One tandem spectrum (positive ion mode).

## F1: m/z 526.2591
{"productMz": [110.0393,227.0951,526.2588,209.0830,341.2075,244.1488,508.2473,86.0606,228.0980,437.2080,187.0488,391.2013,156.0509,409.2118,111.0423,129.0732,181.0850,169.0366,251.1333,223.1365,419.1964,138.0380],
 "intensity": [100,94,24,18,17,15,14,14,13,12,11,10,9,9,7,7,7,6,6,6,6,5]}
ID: Formula C26H32FN7O4 ([M+H]+), rings plus double bonds: 14. No structure assigned. Retention time: 0.5 min.

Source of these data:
Species: Paenibacillus
Acquired on: impact HD
Time: 48 h
Material: bacterial culture extract
Treatment: coffee extract
Medium: BHI
Dataset: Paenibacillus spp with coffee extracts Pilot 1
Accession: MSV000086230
